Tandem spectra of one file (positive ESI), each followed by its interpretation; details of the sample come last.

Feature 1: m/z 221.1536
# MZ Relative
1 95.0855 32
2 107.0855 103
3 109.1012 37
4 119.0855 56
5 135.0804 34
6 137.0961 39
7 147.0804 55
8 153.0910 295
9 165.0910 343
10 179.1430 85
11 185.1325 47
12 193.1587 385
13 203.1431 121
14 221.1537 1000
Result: Ion formula C14H21O2+; adduct and structure open. Estimated probability 1.00. Retention time: 634 s.
Annotated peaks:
221.1537 C14H21O2+ precursor
203.1431 C14H19O+ (H2O lost)
193.1587 C13H21O+ (CO lost)
185.1325 C14H17+ (2 H2O lost)
179.1430 C12H19O+ (C2H2O lost)
165.0910 C10H13O2+ (C4H8 lost)
153.0910 C9H13O2+ (C5H8 lost)
147.0804 C10H11O+ (C4H10O lost)
137.0961 C9H13O+ (C5H8O lost)
135.0804 C9H11O+ (C5H10O lost)
119.0855 C9H11+ (C5H10O2 lost)
109.1012 C8H13+ (C6H8O2 lost)
107.0855 C8H11+ (C6H10O2 lost)
95.0855 C7H11+ (C7H10O2 lost)

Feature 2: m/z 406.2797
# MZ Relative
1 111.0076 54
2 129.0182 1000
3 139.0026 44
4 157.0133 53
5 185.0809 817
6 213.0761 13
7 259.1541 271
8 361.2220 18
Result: Ion C20H40NO7+, likely [M+NH4]+ of C20H36O7; structure open. Likely class: Carboxylic acids and derivatives. Estimated probability 0.99. Retention time: 636 s.
Ranked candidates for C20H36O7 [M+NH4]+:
CCCCCCOC(=O)C(O)(CC(=O)OCCCC)CC(=O)OCCCC 28%
CCCCCCOC(=O)CC(O)(CC(=O)OCCCC)C(=O)OCCCC (in silico) 15%
tributyl 2-ethoxypropane-1,2,3-tricarboxylate, CCCCOC(=O)CC(CC(=O)OCCCC)(OCC)C(=O)OCCCC 4%
other 53%
Annotated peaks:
259.1541 C13H23O5+ (C7H17NO2 lost)
185.0809 C9H13O4+
157.0133 C6H5O5+
129.0182 C5H5O4+
111.0076 C5H3O3+

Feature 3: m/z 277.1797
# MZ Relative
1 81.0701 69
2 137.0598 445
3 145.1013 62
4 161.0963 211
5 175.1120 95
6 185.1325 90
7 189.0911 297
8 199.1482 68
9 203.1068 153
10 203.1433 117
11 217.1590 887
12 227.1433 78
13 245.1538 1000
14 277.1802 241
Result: Ion formula C17H25O3+; adduct and structure open. Estimated probability 1.00. Retention time: 638 s.
Annotated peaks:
277.1802 C17H25O3+ precursor
245.1538 C16H21O2+ (CH4O lost)
227.1433 C16H19O+ (CH6O2 lost)
217.1590 C15H21O+ (C2H4O2 lost)
203.1433 C14H19O+ (C3H6O2 lost)
203.1068 C13H15O2+ (C4H10O lost)
199.1482 C15H19+ (C2H6O3 lost)
189.0911 C12H13O2+ (C5H12O lost)
185.1325 C14H17+ (C3H8O3 lost)
175.1120 C12H15O+ (C5H10O2 lost)
161.0963 C11H13O+ (C6H12O2 lost)
145.1013 C11H13+ (C6H12O3 lost)
137.0598 C8H9O2+ (C9H16O lost)
81.0701 C6H9+ (C11H16O3 lost)

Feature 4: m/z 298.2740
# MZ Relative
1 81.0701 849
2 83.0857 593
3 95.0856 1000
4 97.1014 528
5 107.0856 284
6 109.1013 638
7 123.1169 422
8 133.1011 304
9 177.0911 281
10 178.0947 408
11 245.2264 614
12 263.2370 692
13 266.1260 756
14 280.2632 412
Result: Ion formula C18H36NO2+; adduct and structure open. Estimated probability 1.00. Retention time: 640 s.
Annotated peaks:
280.2632 C18H34NO+ (H2O lost)
263.2370 C18H31O+ (H2O + NH3 lost)
245.2264 C18H29+ (2 H2O + NH3 lost)
133.1011 C10H13+ (C8H23NO2 lost)
123.1169 C9H15+ (C9H21NO2 lost)
109.1013 C8H13+ (C10H23NO2 lost)
107.0856 C8H11+ (C10H25NO2 lost)
97.1014 C7H13+
95.0856 C7H11+
83.0857 C6H11+
81.0701 C6H9+

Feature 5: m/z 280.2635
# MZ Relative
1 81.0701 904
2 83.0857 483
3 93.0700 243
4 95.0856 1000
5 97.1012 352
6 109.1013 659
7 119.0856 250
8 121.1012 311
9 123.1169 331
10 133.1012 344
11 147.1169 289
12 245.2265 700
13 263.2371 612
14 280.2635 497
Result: Ion formula C18H34NO+; adduct and structure open. Likely class: Fatty Acyls. Estimated probability 0.99. Retention time: 644 s.
Annotated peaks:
280.2635 C18H34NO+ precursor
263.2371 C18H31O+ (NH3 lost)
245.2265 C18H29+ (H2O + NH3 lost)
147.1169 C11H15+ (C7H19NO lost)
133.1012 C10H13+ (C8H21NO lost)
123.1169 C9H15+ (C9H19NO lost)
121.1012 C9H13+ (C9H21NO lost)
119.0856 C9H11+ (C9H23NO lost)
109.1013 C8H13+ (C10H21NO lost)
97.1012 C7H13+ (C11H21NO lost)
95.0856 C7H11+ (C11H23NO lost)
93.0700 C7H9+ (C11H25NO lost)
83.0857 C6H11+ (C12H23NO lost)
81.0701 C6H9+ (C12H25NO lost)

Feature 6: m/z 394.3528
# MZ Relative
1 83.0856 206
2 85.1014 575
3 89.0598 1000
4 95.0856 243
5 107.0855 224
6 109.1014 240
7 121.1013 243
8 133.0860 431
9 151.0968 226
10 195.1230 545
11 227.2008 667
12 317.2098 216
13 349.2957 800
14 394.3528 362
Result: Ion C21H48NO5+, likely [M+NH4]+ of C21H44O5; structure open. Likely class: Organooxygen compounds. Estimated probability 0.93. Retention time: 645 s.
Annotated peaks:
394.3528 C21H48NO5+ precursor
349.2957 C19H41O5+ (C2H7N lost)
195.1230 C8H19O5+ (C13H29N lost)
151.0968 C6H15O4+
121.1013 C9H13+
109.1014 C8H13+
107.0855 C8H11+
95.0856 C7H11+
85.1014 C6H13+
83.0856 C6H11+

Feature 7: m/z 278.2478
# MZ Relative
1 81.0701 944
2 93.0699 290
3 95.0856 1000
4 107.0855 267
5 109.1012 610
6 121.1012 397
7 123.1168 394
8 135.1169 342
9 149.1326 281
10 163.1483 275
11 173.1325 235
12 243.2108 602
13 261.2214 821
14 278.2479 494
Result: Ion formula C18H32NO+; adduct and structure open. Estimated probability 0.96. Retention time: 645 s.
Annotated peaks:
278.2479 C18H32NO+ precursor
261.2214 C18H29O+ (NH3 lost)
243.2108 C18H27+ (H2O + NH3 lost)
163.1483 C12H19+ (C6H13NO lost)
149.1326 C11H17+ (C7H15NO lost)
135.1169 C10H15+ (C8H17NO lost)
123.1168 C9H15+ (C9H17NO lost)
121.1012 C9H13+ (C9H19NO lost)
109.1012 C8H13+ (C10H19NO lost)
107.0855 C8H11+ (C10H21NO lost)
95.0856 C7H11+ (C11H21NO lost)
93.0699 C7H9+ (C11H23NO lost)
81.0701 C6H9+ (C12H23NO lost)

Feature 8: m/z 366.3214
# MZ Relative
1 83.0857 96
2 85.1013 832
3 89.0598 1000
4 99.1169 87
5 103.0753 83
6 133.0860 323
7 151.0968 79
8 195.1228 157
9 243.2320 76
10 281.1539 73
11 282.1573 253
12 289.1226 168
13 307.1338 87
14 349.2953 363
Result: Ion C19H44NO5+, likely [M+NH4]+ of C19H40O5; structure open. Likely class: Organooxygen compounds. Estimated probability 0.97. Retention time: 646 s.
Annotated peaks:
349.2953 C19H41O5+ (NH3 lost)
195.1228 C8H19O5+ (C11H25N lost)
151.0968 C6H15O4+
103.0753 C5H11O2+
99.1169 C7H15+
85.1013 C6H13+
83.0857 C6H11+

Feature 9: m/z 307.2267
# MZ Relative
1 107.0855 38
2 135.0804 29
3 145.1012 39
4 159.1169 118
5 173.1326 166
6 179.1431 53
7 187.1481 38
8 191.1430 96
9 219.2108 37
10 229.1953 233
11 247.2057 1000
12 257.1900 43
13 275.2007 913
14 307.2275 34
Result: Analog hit: Canangalia H | COC(=O)C=C(C)CCC1C(C)(O)CCC(O)C1(C)C | [M+H-2H2O]+ | delta +58.0419 | +C3H6O. That gives C19H31O3+. The scaffold is a hypothesis. Retention time: 648 s.
Annotated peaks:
307.2275 C19H31O3+ precursor
275.2007 C18H27O2+ (CH4O lost)
257.1900 C18H25O+ (CH6O2 lost)
247.2057 C17H27O+ (C2H4O2 lost)
191.1430 C13H19O+ (C6H12O2 lost)
179.1431 C12H19O+ (C7H12O2 lost)
173.1326 C13H17+ (C6H14O3 lost)
159.1169 C12H15+ (C7H16O3 lost)
145.1012 C11H13+ (C8H18O3 lost)
107.0855 C8H11+

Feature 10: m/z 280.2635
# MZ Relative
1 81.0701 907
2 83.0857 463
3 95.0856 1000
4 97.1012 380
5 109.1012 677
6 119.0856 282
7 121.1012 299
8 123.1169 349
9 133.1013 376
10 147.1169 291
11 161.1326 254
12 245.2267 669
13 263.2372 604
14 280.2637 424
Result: Ion formula C18H34NO+; adduct and structure open. Likely class: Fatty Acyls. Estimated probability 0.99. Retention time: 650 s.
Annotated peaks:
280.2637 C18H34NO+ precursor
263.2372 C18H31O+ (NH3 lost)
245.2267 C18H29+ (H2O + NH3 lost)
147.1169 C11H15+ (C7H19NO lost)
133.1013 C10H13+ (C8H21NO lost)
123.1169 C9H15+ (C9H19NO lost)
121.1012 C9H13+ (C9H21NO lost)
119.0856 C9H11+ (C9H23NO lost)
109.1012 C8H13+ (C10H21NO lost)
97.1012 C7H13+ (C11H21NO lost)
95.0856 C7H11+ (C11H23NO lost)
83.0857 C6H11+ (C12H23NO lost)
81.0701 C6H9+ (C12H25NO lost)

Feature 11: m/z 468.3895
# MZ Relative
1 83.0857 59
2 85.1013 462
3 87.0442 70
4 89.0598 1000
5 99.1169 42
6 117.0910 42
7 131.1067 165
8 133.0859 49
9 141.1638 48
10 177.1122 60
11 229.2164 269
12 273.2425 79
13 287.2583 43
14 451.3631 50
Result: Ion C24H54NO7+, likely [M+NH4]+ of C24H50O7; structure open. Likely class: Organooxygen compounds. Estimated probability 0.99. Retention time: 650 s.
Annotated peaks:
451.3631 C24H51O7+ (NH3 lost)
229.2164 C14H29O2+
141.1638 C10H21+
131.1067 C7H15O2+
117.0910 C6H13O2+
99.1169 C7H15+
87.0442 C4H7O2+
85.1013 C6H13+
83.0857 C6H11+

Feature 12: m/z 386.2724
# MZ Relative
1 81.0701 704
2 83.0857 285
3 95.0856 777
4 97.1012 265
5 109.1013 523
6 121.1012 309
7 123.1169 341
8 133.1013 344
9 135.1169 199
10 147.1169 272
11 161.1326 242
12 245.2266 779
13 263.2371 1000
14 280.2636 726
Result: Level 4: C21H39NO3S | [M+H]+. Retention time: 651 s.
Annotated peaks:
280.2636 C18H34NO+ (C3H6O2S lost)
263.2371 C18H31O+ (C3H9NO2S lost)
245.2266 C18H29+ (C3H11NO3S lost)
161.1326 C12H17+
147.1169 C11H15+
135.1169 C10H15+
133.1013 C10H13+
123.1169 C9H15+
121.1012 C9H13+
109.1013 C8H13+
97.1012 C7H13+
95.0856 C7H11+
83.0857 C6H11+
81.0701 C6H9+

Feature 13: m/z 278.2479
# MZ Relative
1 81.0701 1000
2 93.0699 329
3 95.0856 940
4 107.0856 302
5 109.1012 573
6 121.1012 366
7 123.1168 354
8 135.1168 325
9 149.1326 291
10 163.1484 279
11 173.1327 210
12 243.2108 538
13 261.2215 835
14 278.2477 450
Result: Ion formula C18H32NO+; adduct and structure open. Estimated probability 0.96. Retention time: 651 s.
Annotated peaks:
278.2477 C18H32NO+ precursor
261.2215 C18H29O+ (NH3 lost)
243.2108 C18H27+ (H2O + NH3 lost)
163.1484 C12H19+ (C6H13NO lost)
149.1326 C11H17+ (C7H15NO lost)
135.1168 C10H15+ (C8H17NO lost)
123.1168 C9H15+ (C9H17NO lost)
121.1012 C9H13+ (C9H19NO lost)
109.1012 C8H13+ (C10H19NO lost)
107.0856 C8H11+ (C10H21NO lost)
95.0856 C7H11+ (C11H21NO lost)
93.0699 C7H9+ (C11H23NO lost)
81.0701 C6H9+ (C12H23NO lost)

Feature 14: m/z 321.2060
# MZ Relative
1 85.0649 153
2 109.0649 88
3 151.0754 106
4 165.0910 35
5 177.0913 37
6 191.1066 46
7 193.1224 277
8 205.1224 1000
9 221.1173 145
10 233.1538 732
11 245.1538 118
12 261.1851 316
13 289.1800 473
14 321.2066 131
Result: Ion formula C19H29O4+; adduct and structure open. Estimated probability 0.99. Retention time: 654 s.
Annotated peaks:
321.2066 C19H29O4+ precursor
289.1800 C18H25O3+ (CH4O lost)
261.1851 C17H25O2+ (C2H4O2 lost)
245.1538 C16H21O2+ (C3H8O2 lost)
233.1538 C15H21O2+ (C4H8O2 lost)
221.1173 C13H17O3+ (C6H12O lost)
205.1224 C13H17O2+ (C6H12O2 lost)
193.1224 C12H17O2+ (C7H12O2 lost)
191.1066 C12H15O2+ (C7H14O2 lost)
151.0754 C9H11O2+ (C10H18O2 lost)
109.0649 C7H9O+
85.0649 C5H9O+

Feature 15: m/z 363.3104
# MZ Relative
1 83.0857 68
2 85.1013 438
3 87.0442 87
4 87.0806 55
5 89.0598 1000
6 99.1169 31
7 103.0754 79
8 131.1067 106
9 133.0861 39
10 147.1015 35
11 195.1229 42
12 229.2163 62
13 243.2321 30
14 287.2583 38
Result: Ion C20H43O5+, likely [M+H]+ of C20H42O5; structure open. Likely class: Organooxygen compounds. Estimated probability 0.99. Retention time: 655 s.
Annotated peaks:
229.2163 C14H29O2+ (C6H14O3 lost)
195.1229 C8H19O5+ (C12H24 lost)
131.1067 C7H15O2+
103.0754 C5H11O2+
87.0806 C5H11O+
87.0442 C4H7O2+
85.1013 C6H13+
83.0857 C6H11+

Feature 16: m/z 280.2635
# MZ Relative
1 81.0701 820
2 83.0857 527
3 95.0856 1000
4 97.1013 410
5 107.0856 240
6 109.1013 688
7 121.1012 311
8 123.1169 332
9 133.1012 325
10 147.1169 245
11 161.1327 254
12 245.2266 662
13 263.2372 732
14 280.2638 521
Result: Ion formula C18H34NO+; adduct and structure open. Likely class: Fatty Acyls. Estimated probability 0.99. Retention time: 656 s.
Annotated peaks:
280.2638 C18H34NO+ precursor
263.2372 C18H31O+ (NH3 lost)
245.2266 C18H29+ (H2O + NH3 lost)
147.1169 C11H15+ (C7H19NO lost)
133.1012 C10H13+ (C8H21NO lost)
123.1169 C9H15+ (C9H19NO lost)
121.1012 C9H13+ (C9H21NO lost)
109.1013 C8H13+ (C10H21NO lost)
107.0856 C8H11+ (C10H23NO lost)
97.1013 C7H13+ (C11H21NO lost)
95.0856 C7H11+ (C11H23NO lost)
83.0857 C6H11+ (C12H23NO lost)
81.0701 C6H9+ (C12H25NO lost)

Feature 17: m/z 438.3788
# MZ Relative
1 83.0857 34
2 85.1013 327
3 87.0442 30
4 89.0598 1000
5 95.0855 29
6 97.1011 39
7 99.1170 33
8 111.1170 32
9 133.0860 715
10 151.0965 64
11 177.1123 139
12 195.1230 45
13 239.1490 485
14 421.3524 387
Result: Ion C23H52NO6+, likely [M+NH4]+ of C23H48O6; structure open. Likely class: Organooxygen compounds. Estimated probability 0.98. Retention time: 658 s.
Ranked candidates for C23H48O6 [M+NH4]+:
2-[2-[2-[2-(2-tridecoxyethoxy)ethoxy]ethoxy]ethoxy]ethanol, CCCCCCCCCCCCCOCCOCCOCCOCCOCCO 30%
other 70%
Annotated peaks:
421.3524 C23H49O6+ (NH3 lost)
239.1490 C10H23O6+ (C13H29N lost)
195.1230 C8H19O5+
151.0965 C6H15O4+
85.1013 C6H13+

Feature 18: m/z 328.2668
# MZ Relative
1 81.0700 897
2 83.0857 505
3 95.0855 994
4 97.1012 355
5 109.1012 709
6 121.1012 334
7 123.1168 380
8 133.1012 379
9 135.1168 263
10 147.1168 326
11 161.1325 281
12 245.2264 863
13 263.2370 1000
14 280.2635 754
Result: Ion formula C19H38NOS+; adduct and structure open. Another ion of the same compound would help confirm this. Estimated probability 0.91. Retention time: 661 s.
Annotated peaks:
280.2635 C18H34NO+ (CH4S lost)
263.2370 C18H31O+ (CH7NS lost)
245.2264 C18H29+ (CH9NOS lost)
161.1325 C12H17+ (C7H21NOS lost)
147.1168 C11H15+ (C8H23NOS lost)
135.1168 C10H15+ (C9H23NOS lost)
133.1012 C10H13+ (C9H25NOS lost)
123.1168 C9H15+
121.1012 C9H13+
109.1012 C8H13+
97.1012 C7H13+
95.0855 C7H11+
83.0857 C6H11+
81.0700 C6H9+

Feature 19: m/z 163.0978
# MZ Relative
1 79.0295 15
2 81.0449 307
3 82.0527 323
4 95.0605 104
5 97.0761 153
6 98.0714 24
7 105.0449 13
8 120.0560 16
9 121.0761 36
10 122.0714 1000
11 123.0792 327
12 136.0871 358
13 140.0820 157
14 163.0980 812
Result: Ion formula C8H11N4+; adduct and structure open. Estimated probability 1.00. Retention time: 666 s.
Annotated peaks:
163.0980 C8H11N4+ precursor
136.0871 C7H10N3+ (HCN lost)
123.0792 C6H9N3+•
122.0714 C6H8N3+ (C2H3N lost)
97.0761 C5H9N2+ (C3H2N2 lost)
95.0605 C5H7N2+ (C3H4N2 lost)
81.0449 C4H5N2+ (C4H6N2 lost)

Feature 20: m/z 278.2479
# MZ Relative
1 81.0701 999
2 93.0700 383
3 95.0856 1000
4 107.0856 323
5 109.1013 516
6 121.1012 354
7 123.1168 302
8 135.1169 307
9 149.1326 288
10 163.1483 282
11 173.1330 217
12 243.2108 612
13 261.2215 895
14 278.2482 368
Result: Ion formula C18H32NO+; adduct and structure open. Estimated probability 0.96. Retention time: 667 s.
Annotated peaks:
278.2482 C18H32NO+ precursor
261.2215 C18H29O+ (NH3 lost)
243.2108 C18H27+ (H2O + NH3 lost)
163.1483 C12H19+ (C6H13NO lost)
149.1326 C11H17+ (C7H15NO lost)
135.1169 C10H15+ (C8H17NO lost)
123.1168 C9H15+ (C9H17NO lost)
121.1012 C9H13+ (C9H19NO lost)
109.1013 C8H13+ (C10H19NO lost)
107.0856 C8H11+ (C10H21NO lost)
95.0856 C7H11+ (C11H21NO lost)
93.0700 C7H9+ (C11H23NO lost)
81.0701 C6H9+ (C12H23NO lost)

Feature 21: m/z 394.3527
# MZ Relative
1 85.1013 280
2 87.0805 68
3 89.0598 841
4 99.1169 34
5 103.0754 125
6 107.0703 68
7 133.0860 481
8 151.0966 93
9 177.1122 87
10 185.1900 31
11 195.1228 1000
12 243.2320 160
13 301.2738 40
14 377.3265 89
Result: Ion C21H48NO5+, likely [M+NH4]+ of C21H44O5; structure open. Likely class: Organooxygen compounds. Estimated probability 0.95. Retention time: 668 s.
Ranked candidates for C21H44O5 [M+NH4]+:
2-[2-[2-(2-tridecoxyethoxy)ethoxy]ethoxy]ethanol, CCCCCCCCCCCCCOCCOCCOCCOCCO 13%
2-[2-[2-(2-tridecan-7-yloxyethoxy)ethoxy]ethoxy]ethanol, CCCCCCC(CCCCCC)OCCOCCOCCOCCO 6%
CCCCCCCCCCCC(C)OCCOCCOCCOCCO (in silico) 4%
other 77%
Annotated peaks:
377.3265 C21H45O5+ (NH3 lost)
301.2738 C18H37O3+ (C3H11NO2 lost)
195.1228 C8H19O5+ (C13H29N lost)
151.0966 C6H15O4+
107.0703 C4H11O3+
103.0754 C5H11O2+
87.0805 C5H11O+
85.1013 C6H13+

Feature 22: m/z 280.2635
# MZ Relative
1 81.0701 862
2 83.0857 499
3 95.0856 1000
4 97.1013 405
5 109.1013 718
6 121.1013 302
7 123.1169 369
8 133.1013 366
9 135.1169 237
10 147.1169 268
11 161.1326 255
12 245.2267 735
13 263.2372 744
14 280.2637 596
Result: Ion formula C18H34NO+; adduct and structure open. Likely class: Fatty Acyls. Estimated probability 0.99. Retention time: 668 s.
Annotated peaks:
280.2637 C18H34NO+ precursor
263.2372 C18H31O+ (NH3 lost)
245.2267 C18H29+ (H2O + NH3 lost)
147.1169 C11H15+ (C7H19NO lost)
135.1169 C10H15+ (C8H19NO lost)
133.1013 C10H13+ (C8H21NO lost)
123.1169 C9H15+ (C9H19NO lost)
121.1013 C9H13+ (C9H21NO lost)
109.1013 C8H13+ (C10H21NO lost)
97.1013 C7H13+ (C11H21NO lost)
95.0856 C7H11+ (C11H23NO lost)
83.0857 C6H11+ (C12H23NO lost)
81.0701 C6H9+ (C12H25NO lost)

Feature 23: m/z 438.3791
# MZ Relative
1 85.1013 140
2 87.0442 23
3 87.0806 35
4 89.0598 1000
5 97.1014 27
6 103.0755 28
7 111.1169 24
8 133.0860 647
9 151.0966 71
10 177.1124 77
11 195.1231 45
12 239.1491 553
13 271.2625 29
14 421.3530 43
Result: Ion C23H52NO6+, likely [M+NH4]+ of C23H48O6; structure open. Likely class: Organooxygen compounds. Estimated probability 0.98. Retention time: 671 s.
Ranked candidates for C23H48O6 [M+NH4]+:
2-[2-[2-[2-(2-tridecoxyethoxy)ethoxy]ethoxy]ethoxy]ethanol, CCCCCCCCCCCCCOCCOCCOCCOCCOCCO 30%
other 70%
Annotated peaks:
421.3530 C23H49O6+ (NH3 lost)
239.1491 C10H23O6+ (C13H29N lost)
195.1231 C8H19O5+
151.0966 C6H15O4+
85.1013 C6H13+

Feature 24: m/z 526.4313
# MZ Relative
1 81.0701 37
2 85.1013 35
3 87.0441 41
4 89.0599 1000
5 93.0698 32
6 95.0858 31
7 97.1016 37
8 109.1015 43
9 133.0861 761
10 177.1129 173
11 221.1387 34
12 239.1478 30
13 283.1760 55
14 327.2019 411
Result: Ion C27H60NO8+, likely [M+NH4]+ of C27H56O8; structure open. Likely class: Organooxygen compounds. Estimated probability 0.98. Retention time: 673 s.
Ranked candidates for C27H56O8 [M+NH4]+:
CCCCCCCCCCCCCOCCOCCOCCOCCOCCOCCOCCO 19%
CCCCCCCCCCCC(C)OCCOCCOCCOCCOCCOCCOCCO (in silico) 10%
other 71%
Annotated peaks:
327.2019 C14H31O8+ (C13H29N lost)
283.1760 C12H27O7+
109.1015 C8H13+
87.0441 C4H7O2+

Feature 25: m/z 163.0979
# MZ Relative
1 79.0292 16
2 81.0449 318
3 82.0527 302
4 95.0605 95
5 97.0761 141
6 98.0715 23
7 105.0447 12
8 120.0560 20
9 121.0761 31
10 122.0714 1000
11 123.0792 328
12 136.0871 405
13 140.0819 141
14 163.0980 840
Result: Ion formula C8H11N4+; adduct and structure open. Estimated probability 1.00. Retention time: 673 s.
Annotated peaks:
163.0980 C8H11N4+ precursor
136.0871 C7H10N3+ (HCN lost)
123.0792 C6H9N3+•
122.0714 C6H8N3+ (C2H3N lost)
97.0761 C5H9N2+ (C3H2N2 lost)
95.0605 C5H7N2+ (C3H4N2 lost)
81.0449 C4H5N2+ (C4H6N2 lost)

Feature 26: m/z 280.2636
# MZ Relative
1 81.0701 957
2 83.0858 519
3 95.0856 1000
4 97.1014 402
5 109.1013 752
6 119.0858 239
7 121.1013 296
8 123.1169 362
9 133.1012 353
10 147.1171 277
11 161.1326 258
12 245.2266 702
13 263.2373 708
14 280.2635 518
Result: Ion formula C18H34NO+; adduct and structure open. Likely class: Fatty Acyls. Estimated probability 0.99. Retention time: 674 s.
Annotated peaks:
280.2635 C18H34NO+ precursor
263.2373 C18H31O+ (NH3 lost)
245.2266 C18H29+ (H2O + NH3 lost)
147.1171 C11H15+ (C7H19NO lost)
133.1012 C10H13+ (C8H21NO lost)
123.1169 C9H15+ (C9H19NO lost)
121.1013 C9H13+ (C9H21NO lost)
119.0858 C9H11+ (C9H23NO lost)
109.1013 C8H13+ (C10H21NO lost)
97.1014 C7H13+ (C11H21NO lost)
95.0856 C7H11+ (C11H23NO lost)
83.0858 C6H11+ (C12H23NO lost)
81.0701 C6H9+ (C12H25NO lost)

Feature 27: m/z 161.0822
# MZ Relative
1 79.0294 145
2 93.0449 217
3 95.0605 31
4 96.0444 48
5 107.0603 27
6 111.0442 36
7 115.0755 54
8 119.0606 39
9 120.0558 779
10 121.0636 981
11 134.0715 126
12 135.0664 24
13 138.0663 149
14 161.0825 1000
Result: Ion formula C8H9N4+; adduct and structure open. Estimated probability 1.00. Retention time: 675 s.
Annotated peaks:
161.0825 C8H9N4+ precursor
134.0715 C7H8N3+ (HCN lost)
121.0636 C6H7N3+•
120.0558 C6H6N3+ (C2H3N lost)
93.0449 C5H5N2+ (C3H4N2 lost)
79.0294 C4H3N2+ (C4H6N2 lost)

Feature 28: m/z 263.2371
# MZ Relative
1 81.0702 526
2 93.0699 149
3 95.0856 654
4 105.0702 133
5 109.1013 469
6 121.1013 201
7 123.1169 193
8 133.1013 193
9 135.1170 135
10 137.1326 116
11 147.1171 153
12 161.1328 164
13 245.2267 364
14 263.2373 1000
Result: Ion formula C18H31O+; adduct and structure open. Likely class: Fatty Acyls. Estimated probability 1.00. Retention time: 675 s.
Annotated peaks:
263.2373 C18H31O+ precursor
245.2267 C18H29+ (H2O lost)
161.1328 C12H17+ (C6H14O lost)
147.1171 C11H15+ (C7H16O lost)
137.1326 C10H17+ (C8H14O lost)
135.1170 C10H15+ (C8H16O lost)
133.1013 C10H13+ (C8H18O lost)
123.1169 C9H15+ (C9H16O lost)
121.1013 C9H13+ (C9H18O lost)
109.1013 C8H13+ (C10H18O lost)
105.0702 C8H9+ (C10H22O lost)
95.0856 C7H11+ (C11H20O lost)
93.0699 C7H9+ (C11H22O lost)
81.0702 C6H9+ (C12H22O lost)

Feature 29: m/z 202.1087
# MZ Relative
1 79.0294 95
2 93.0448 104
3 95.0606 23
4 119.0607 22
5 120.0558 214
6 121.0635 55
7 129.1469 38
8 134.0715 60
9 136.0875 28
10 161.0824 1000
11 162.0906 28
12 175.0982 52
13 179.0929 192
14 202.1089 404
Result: Ion formula C10H12N5+; adduct and structure open. Estimated probability 0.99. Retention time: 676 s.
Annotated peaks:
202.1089 C10H12N5+ precursor
175.0982 C9H11N4+ (HCN lost)
161.0824 C8H9N4+ (C2H3N lost)
134.0715 C7H8N3+ (C3H4N2 lost)
120.0558 C6H6N3+ (C4H6N2 lost)
93.0448 C5H5N2+ (C5H7N3 lost)
79.0294 C4H3N2+ (C6H9N3 lost)

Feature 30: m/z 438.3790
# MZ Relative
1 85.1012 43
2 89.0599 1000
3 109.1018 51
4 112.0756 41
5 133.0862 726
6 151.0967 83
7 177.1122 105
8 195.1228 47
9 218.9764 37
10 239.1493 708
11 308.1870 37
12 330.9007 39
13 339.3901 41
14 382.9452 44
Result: Ion C23H52NO6+, likely [M+NH4]+ of C23H48O6; structure open. Likely class: Organooxygen compounds. Estimated probability 0.93. Retention time: 676 s.
Ranked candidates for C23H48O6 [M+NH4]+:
2-[2-[2-[2-(2-tridecoxyethoxy)ethoxy]ethoxy]ethoxy]ethanol, CCCCCCCCCCCCCOCCOCCOCCOCCOCCO 22%
CCCCCCCCCCCC(C)OCCOCCOCCOCCOCCO (in silico) 5%
other 73%
Annotated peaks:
239.1493 C10H23O6+ (C13H29N lost)
195.1228 C8H19O5+
151.0967 C6H15O4+
109.1018 C8H13+
85.1012 C6H13+

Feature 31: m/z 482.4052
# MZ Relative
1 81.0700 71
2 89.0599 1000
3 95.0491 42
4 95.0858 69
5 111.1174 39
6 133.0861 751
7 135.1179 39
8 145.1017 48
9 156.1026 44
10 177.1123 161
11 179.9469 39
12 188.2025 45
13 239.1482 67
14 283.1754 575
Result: Ion C25H56NO7+, likely [M+NH4]+ of C25H52O7; structure open. Likely class: Organooxygen compounds. Estimated probability 0.92. Retention time: 676 s.
Ranked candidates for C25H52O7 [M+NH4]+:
CCCCCCCCCCCCCOCCOCCOCCOCCOCCOCCO 28%
CCCCCCCCCCCC(C)OCCOCCOCCOCCOCCOCCO (in silico) 6%
other 66%
Annotated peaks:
283.1754 C12H27O7+ (C13H29N lost)
239.1482 C10H23O6+
156.1026 C8H14NO2+
145.1017 C11H13+
95.0858 C7H11+
95.0491 C6H7O+
81.0700 C6H9+

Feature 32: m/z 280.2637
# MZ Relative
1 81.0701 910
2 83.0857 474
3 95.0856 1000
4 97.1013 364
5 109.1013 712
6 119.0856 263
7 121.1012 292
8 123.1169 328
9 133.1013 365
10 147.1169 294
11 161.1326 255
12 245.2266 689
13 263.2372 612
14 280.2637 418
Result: Ion formula C18H34NO+; adduct and structure open. Likely class: Fatty Acyls. Estimated probability 0.99. Retention time: 680 s.
Annotated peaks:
280.2637 C18H34NO+ precursor
263.2372 C18H31O+ (NH3 lost)
245.2266 C18H29+ (H2O + NH3 lost)
147.1169 C11H15+ (C7H19NO lost)
133.1013 C10H13+ (C8H21NO lost)
123.1169 C9H15+ (C9H19NO lost)
121.1012 C9H13+ (C9H21NO lost)
119.0856 C9H11+ (C9H23NO lost)
109.1013 C8H13+ (C10H21NO lost)
97.1013 C7H13+ (C11H21NO lost)
95.0856 C7H11+ (C11H23NO lost)
83.0857 C6H11+ (C12H23NO lost)
81.0701 C6H9+ (C12H25NO lost)

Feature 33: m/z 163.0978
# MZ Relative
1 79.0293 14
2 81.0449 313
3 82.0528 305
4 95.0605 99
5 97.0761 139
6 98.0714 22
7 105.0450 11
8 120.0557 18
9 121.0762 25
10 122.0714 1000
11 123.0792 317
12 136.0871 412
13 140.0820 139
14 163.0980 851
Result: Ion formula C8H11N4+; adduct and structure open. Estimated probability 1.00. Retention time: 680 s.
Annotated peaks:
163.0980 C8H11N4+ precursor
136.0871 C7H10N3+ (HCN lost)
123.0792 C6H9N3+•
122.0714 C6H8N3+ (C2H3N lost)
97.0761 C5H9N2+ (C3H2N2 lost)
95.0605 C5H7N2+ (C3H4N2 lost)
81.0449 C4H5N2+ (C4H6N2 lost)

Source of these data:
Source given for the study: environmental samples
Instrument: Q Exactive
Study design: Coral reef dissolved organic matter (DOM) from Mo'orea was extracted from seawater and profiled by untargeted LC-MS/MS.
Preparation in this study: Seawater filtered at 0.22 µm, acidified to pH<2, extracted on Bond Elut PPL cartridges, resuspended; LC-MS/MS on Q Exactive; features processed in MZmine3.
Material: seawater DOM (PPL extract)
Setting: coral reef, Mo'orea
Method: Q Exactive LC-MS/MS, PPL extract
Title: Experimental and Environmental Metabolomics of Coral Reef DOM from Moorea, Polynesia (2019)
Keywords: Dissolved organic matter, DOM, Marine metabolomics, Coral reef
